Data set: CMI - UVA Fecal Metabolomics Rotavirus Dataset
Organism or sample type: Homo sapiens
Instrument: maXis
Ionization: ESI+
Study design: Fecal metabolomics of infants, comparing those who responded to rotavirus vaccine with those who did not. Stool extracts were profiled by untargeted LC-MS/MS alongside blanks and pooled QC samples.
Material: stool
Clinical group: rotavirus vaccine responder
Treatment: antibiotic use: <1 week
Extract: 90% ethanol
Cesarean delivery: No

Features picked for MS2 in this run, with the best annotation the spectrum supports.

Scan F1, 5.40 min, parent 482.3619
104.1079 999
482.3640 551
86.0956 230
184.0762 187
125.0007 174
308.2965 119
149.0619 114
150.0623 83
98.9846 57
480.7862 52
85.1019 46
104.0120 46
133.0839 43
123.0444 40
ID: [M+H]+ of C24H52NO6P. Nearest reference: LPC O-16:0; the fit is partial. Class: ether lysophosphatidylcholine.
Annotated peaks: m/z 482.3640 precursor | m/z 125.0007 C2H6O4P+ | m/z 104.1079 C5H14NO+ | m/z 98.9846 H4O4P+

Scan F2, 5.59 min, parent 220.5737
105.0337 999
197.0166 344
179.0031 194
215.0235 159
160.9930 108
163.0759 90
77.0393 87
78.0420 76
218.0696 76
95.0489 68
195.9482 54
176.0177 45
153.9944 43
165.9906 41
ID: Unassigned.

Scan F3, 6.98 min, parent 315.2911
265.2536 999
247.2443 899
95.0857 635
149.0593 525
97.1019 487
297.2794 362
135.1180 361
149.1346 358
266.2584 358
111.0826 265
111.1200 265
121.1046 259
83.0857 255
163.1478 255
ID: Likely formula C19H38O3 ([M+H]+, ion C19H39O3+). Class: Fatty Acyls. Confidence 0.97.
Annotated peaks: m/z 297.2794 C19H37O2+ | m/z 265.2536 C18H33O+ | m/z 247.2443 C18H31+ | m/z 163.1478 C12H19+ | m/z 135.1180 C10H15+ | m/z 97.1019 C7H13+ | m/z 95.0857 C7H11+ | m/z 83.0857 C6H11+
Candidates for C19H38O3 [M+H]+, with the chance of each: methyl 8-hydroxyoctadecanoate, CCCCCCCCCCC(O)CCCCCCC(=O)OC, p=0.06 | methyl (9R)-9-hydroxyoctadecanoate, CCCCCCCCCC(O)CCCCCCCC(=O)OC, p=0.04 | methyl 13-hydroxyoctadecanoate, CCCCCC(O)CCCCCCCCCCCC(=O)OC, p=0.03 | Octadecanoic acid, 7-hydroxy-, methyl ester, CCCCCCCCCCCC(O)CCCCCC(=O)OC, p=0.03 | not listed, p=0.84

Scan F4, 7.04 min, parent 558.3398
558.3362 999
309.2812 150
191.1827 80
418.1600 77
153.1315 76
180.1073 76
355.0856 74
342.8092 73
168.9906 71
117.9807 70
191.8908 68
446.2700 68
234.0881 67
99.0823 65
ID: Unassigned.

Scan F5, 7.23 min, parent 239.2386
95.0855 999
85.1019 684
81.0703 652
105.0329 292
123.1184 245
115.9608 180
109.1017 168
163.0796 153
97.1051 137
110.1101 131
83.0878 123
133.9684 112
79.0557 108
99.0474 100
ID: Composition C16H31O+; not identified further. Class: Fatty Acyls. May be an in-source fragment. Confidence 1.00.
Annotated peaks: m/z 123.1184 C9H15+ | m/z 109.1017 C8H13+ | m/z 95.0855 C7H11+ | m/z 85.1019 C6H13+ | m/z 81.0703 C6H9+ | m/z 79.0557 C6H7+

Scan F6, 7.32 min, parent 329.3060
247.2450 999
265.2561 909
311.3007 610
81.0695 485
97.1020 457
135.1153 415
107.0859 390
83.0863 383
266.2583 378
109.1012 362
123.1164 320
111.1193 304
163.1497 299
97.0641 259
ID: Likely formula C20H40O3 ([M+H]+, ion C20H41O3+). Class: Fatty Acyls. Confidence 0.94.
Annotated peaks: m/z 247.2450 C18H31+ | m/z 163.1497 C12H19+ | m/z 123.1164 C9H15+ | m/z 109.1012 C8H13+ | m/z 107.0859 C8H11+ | m/z 97.1020 C7H13+ | m/z 97.0641 C6H9O+ | m/z 83.0863 C6H11+ | m/z 81.0695 C6H9+
Candidates for C20H40O3 [M+H]+, with the chance of each: ethyl 12-hydroxyoctadecanoate, CCCCCCC(O)CCCCCCCCCCC(=O)OCC, p=0.09 | ethyl 10-hydroxyoctadecanoate, CCCCCCCCC(O)CCCCCCCCC(=O)OCC, p=0.07 | ethyl 9-hydroxyoctadecanoate, CCCCCCCCCC(O)CCCCCCCC(=O)OCC, p=0.06 | not listed, p=0.78

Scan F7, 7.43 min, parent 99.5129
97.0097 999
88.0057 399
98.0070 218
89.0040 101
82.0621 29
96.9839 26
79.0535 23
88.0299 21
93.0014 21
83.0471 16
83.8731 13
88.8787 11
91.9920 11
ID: Unassigned.

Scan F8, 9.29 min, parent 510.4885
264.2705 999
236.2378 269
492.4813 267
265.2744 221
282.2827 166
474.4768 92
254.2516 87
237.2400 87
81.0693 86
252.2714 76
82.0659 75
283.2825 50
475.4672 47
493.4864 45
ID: Fragments are those of a ceramide. Mass fits Cer 18:1;O2/14:0, C32H63NO3, as [M+H]+.
Annotated peaks: m/z 492.4813 C32H62NO2+ | m/z 282.2827 C18H36NO+ | m/z 264.2705 C18H34N+ | m/z 252.2714 C17H34N+ | m/z 236.2378 C16H30N+ | m/z 82.0659 C5H8N+ | m/z 81.0693 C6H9+

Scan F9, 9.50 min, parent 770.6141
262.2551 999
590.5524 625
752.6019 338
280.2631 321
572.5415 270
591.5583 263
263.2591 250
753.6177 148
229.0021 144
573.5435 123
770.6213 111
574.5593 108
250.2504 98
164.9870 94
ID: Likely formula C44H83NO9 ([M+H]+, ion C44H84NO9+). Class: Sphingolipids. Confidence 0.94.
Annotated peaks: m/z 770.6213 precursor | m/z 753.6177 C44H83NO8+• | m/z 752.6019 C44H82NO8+ | m/z 590.5524 C38H72NO3+ | m/z 574.5593 C38H72NO2+ | m/z 572.5415 C38H70NO2+ | m/z 280.2631 C18H34NO+ | m/z 262.2551 C18H32N+

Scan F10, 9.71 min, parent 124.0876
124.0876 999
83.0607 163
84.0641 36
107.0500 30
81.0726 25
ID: Composition C6H10N3+; not identified further. Confidence 1.00.
Annotated peaks: m/z 124.0876 precursor | m/z 83.0607 C4H7N2+

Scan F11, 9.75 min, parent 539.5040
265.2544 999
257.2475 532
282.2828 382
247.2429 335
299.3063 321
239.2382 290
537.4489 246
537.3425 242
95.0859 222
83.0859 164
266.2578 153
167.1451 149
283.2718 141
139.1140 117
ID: Composition C34H67O4+; not identified further. Class: Fatty Acyls. Confidence 1.00.
Annotated peaks: m/z 265.2544 C18H33O+ | m/z 257.2475 C16H33O2+ | m/z 247.2429 C18H31+ | m/z 239.2382 C16H31O+ | m/z 167.1451 C11H19O+ | m/z 95.0859 C7H11+ | m/z 83.0859 C6H11+

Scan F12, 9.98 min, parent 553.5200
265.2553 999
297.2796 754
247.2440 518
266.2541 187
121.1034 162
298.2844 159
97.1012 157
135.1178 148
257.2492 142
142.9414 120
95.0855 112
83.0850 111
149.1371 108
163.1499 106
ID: Composition C35H69O4+; not identified further. Class: Fatty Acyls. Confidence 0.95.
Annotated peaks: m/z 297.2796 C19H37O2+ | m/z 265.2553 C18H33O+ | m/z 257.2492 C16H33O2+ | m/z 247.2440 C18H31+ | m/z 163.1499 C12H19+ | m/z 135.1178 C10H15+ | m/z 97.1012 C7H13+ | m/z 95.0855 C7H11+ | m/z 83.0850 C6H11+
